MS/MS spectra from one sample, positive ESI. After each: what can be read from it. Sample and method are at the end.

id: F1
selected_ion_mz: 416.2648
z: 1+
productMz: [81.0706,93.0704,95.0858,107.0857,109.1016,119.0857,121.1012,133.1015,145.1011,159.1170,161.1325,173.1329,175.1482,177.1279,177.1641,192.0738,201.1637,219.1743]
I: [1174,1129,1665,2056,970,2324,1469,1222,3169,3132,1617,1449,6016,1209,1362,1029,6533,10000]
annotation: ["C6H9+","C7H9+","C7H11+","C8H11+","C8H13+","C9H11+","C9H13+","C10H13+","C11H13+","C12H15+","C12H17+","C13H17+","C13H19+","C12H17O+","C13H21+",null,"C15H21+","C15H23O+"]
Result: Ion C21H38NO7+, likely [M+NH4]+ of C21H34O7; structure open. It comes off at 241 s.

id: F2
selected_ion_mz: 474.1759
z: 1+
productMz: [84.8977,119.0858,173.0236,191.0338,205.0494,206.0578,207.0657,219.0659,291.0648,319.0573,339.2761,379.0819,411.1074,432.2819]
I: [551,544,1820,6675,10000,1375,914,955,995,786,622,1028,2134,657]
annotation: [null,"C9H11+",null,"C10H7O4+","C11H9O4+","C11H10O4+•","C11H11O4+","C12H11O4+",null,null,null,"C21H15O7+ (C3H13NO2 lost)","C22H19O8+ (C2H9NO lost)",null]
Result: Tentative composition C24H28NO9+. It comes off at 257 s.

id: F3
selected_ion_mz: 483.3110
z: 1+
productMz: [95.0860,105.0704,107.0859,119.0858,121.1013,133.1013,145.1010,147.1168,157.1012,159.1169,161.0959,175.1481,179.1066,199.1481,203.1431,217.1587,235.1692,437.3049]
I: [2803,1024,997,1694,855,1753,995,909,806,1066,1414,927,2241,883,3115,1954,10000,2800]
annotation: ["C7H11+","C8H9+","C8H11+","C9H11+","C9H13+","C10H13+","C11H13+","C11H15+","C12H13+","C12H15+","C11H13O+","C13H19+","C11H15O2+","C15H19+","C14H19O+","C15H21O+","C15H23O2+","C29H41O3+ (CH2O2 lost)"]
Result: Tentative composition C30H43O5+. It comes off at 259 s.

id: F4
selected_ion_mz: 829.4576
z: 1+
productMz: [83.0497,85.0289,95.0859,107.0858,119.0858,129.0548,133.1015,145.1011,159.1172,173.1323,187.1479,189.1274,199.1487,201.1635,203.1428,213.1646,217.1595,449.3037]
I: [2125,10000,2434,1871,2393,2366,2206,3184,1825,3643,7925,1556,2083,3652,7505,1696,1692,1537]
annotation: ["C5H7O+","C4H5O2+","C7H11+","C8H11+","C9H11+","C6H9O3+","C10H13+","C11H13+","C12H15+","C13H17+","C14H19+","C13H17O+","C15H19+","C15H21+","C14H19O+","C16H21+","C15H21O+",null]
Result: Ion C42H69O16+, likely [M+H]+ of C42H68O16; structure open. It comes off at 244 s.

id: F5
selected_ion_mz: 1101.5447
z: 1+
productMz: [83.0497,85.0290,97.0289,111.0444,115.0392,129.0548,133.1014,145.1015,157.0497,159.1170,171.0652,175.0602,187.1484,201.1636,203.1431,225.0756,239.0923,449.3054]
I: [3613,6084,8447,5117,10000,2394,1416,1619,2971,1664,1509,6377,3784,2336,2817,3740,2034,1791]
annotation: ["C5H7O+","C4H5O2+","C5H5O2+","C6H7O2+","C5H7O3+","C6H9O3+","C10H13+","C11H13+","C7H9O4+","C12H15+","C8H11O4+","C7H11O5+","C14H19+","C15H21+","C14H19O+","C11H13O5+","C12H15O5+","C30H41O3+"]
Result: Composition C54H85O23+; not identified further. It comes off at 231 s.

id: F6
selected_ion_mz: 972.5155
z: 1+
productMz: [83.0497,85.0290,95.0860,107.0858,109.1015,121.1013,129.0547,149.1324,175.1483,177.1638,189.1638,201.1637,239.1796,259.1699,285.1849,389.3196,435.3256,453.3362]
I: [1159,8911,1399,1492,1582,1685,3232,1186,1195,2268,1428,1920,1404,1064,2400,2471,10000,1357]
annotation: ["C5H7O+","C4H5O2+","C7H11+","C8H11+","C8H13+","C9H13+","C6H9O3+","C11H17+","C13H19+","C13H21+","C14H21+","C15H21+","C18H23+","C17H23O2+","C19H25O2+",null,"C30H43O2+","C30H45O3+"]
Result: Ion C48H78NO19+, likely [M+NH4]+ of C48H74O19; structure open. It comes off at 246 s.
Candidates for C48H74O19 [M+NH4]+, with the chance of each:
- CC1OC(OC2C(OC3C(OC4CCC5(C)C(CCC6(C)C5CC=C5C7CC8(C)CC(OC8=O)C7(C)CCC56C)C4(C)CO)OC(C(=O)O)C(O)C3O)OC(CO)C(O)C2O)C(O)C(O)C1O (0.32)
- Dumortierinoside A, CC1OC(OC2C(OC3C(OC4CCC5(C)C(CCC6(C)C5CC=C5C7CC(C)(C)CC(O)C78CC(OC8=O)C56C)C4(C)C)OC(C(=O)O)C(O)C3O)OC(CO)C(O)C2O)C(O)C(O)C1O (0.06)
- CC1OC(OC2C(OC3C(OC4CCC5(C)C(CCC6(C)C5CC=C5C7CC(C)(C(=O)O)CC(=O)C7(C)CCC56C)C4(C)C)OC(C(=O)O)C(O)C3O)OC(CO)C(O)C2O)C(O)C(O)C1O (0.06)
- not listed (0.56)

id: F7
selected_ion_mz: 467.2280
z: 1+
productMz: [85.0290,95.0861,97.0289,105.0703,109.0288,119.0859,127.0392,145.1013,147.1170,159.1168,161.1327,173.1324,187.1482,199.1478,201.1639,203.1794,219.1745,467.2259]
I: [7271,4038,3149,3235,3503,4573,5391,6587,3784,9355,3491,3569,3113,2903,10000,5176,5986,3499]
annotation: ["C4H5O2+","C7H11+","C5H5O2+","C8H9+","C6H5O2+","C9H11+","C6H7O3+","C11H13+","C11H15+","C12H15+","C12H17+","C13H17+","C14H19+","C15H19+","C15H21+","C15H23+","C15H23O+","C24H35O9+ (precursor)"]
Result: Composition C24H35O9+; not identified further. It comes off at 240 s.

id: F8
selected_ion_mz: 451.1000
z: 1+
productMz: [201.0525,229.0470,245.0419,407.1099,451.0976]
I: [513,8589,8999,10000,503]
annotation: ["C10H10NaO3+","C11H10NaO4+","C11H10NaO5+","C21H20NaO7+ (CO2 lost)","C22H20NaO9+ (precursor)"]
Result: Ion C22H20NaO9+, likely [M+Na]+ of C22H20O9; structure open. It comes off at 249 s.

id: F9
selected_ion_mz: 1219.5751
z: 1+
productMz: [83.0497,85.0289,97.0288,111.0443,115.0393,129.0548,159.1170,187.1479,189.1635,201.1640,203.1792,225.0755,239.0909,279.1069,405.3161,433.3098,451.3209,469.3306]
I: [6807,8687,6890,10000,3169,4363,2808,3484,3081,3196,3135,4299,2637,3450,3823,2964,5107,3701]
annotation: ["C5H7O+","C4H5O2+","C5H5O2+","C6H7O2+","C5H7O3+","C6H9O3+","C12H15+","C14H19+","C14H21+","C15H21+","C15H23+","C11H13O5+","C12H15O5+",null,"C29H41O+","C30H41O2+","C30H43O3+","C30H45O4+"]
Result: Composition C58H91O27+; not identified further. Class: Prenol lipids. It comes off at 238 s.

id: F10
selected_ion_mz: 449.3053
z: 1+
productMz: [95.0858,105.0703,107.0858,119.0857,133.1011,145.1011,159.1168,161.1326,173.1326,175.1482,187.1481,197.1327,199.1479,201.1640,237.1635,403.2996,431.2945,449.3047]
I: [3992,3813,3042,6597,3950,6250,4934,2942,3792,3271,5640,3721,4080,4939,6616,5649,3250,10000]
annotation: ["C7H11+","C8H9+","C8H11+","C9H11+","C10H13+","C11H13+","C12H15+","C12H17+","C13H17+","C13H19+","C14H19+","C15H17+","C15H19+","C15H21+","C18H21+","C29H39O+ (CH2O2 lost)","C30H39O2+ (H2O lost)","C30H41O3+ (precursor)"]
Result: Composition C30H41O3+; not identified further. It comes off at 232 s.

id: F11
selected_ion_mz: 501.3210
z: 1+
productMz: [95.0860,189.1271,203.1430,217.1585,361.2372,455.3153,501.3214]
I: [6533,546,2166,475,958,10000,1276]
annotation: ["C7H11+","C13H17O+","C14H19O+","C15H21O+","C22H33O4+","C29H43O4+ (CH2O2 lost)","C30H45O6+ (precursor)"]
Result: Composition C30H45O6+; not identified further. It comes off at 258 s.

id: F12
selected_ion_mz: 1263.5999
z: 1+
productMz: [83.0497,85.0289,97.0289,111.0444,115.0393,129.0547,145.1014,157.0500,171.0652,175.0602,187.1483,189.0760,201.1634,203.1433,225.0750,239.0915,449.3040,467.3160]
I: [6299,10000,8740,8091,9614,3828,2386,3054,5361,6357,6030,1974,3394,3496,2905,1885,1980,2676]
annotation: ["C5H7O+","C4H5O2+","C5H5O2+","C6H7O2+","C5H7O3+","C6H9O3+","C11H13+","C7H9O4+","C8H11O4+","C7H11O5+","C14H19+","C8H13O5+","C15H21+","C14H19O+",null,"C12H15O5+",null,"C30H43O4+"]
Result: Composition C60H95O28+; not identified further. It comes off at 231 s.

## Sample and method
Organism or sample type: Stachytarpheta cayennensis
MS platform: Q Exactive
Material: plant
Latitude and longitude as deposited: 21.63 N, 158.05 W
Method: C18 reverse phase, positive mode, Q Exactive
Extract: methanol-water (4:1)
Data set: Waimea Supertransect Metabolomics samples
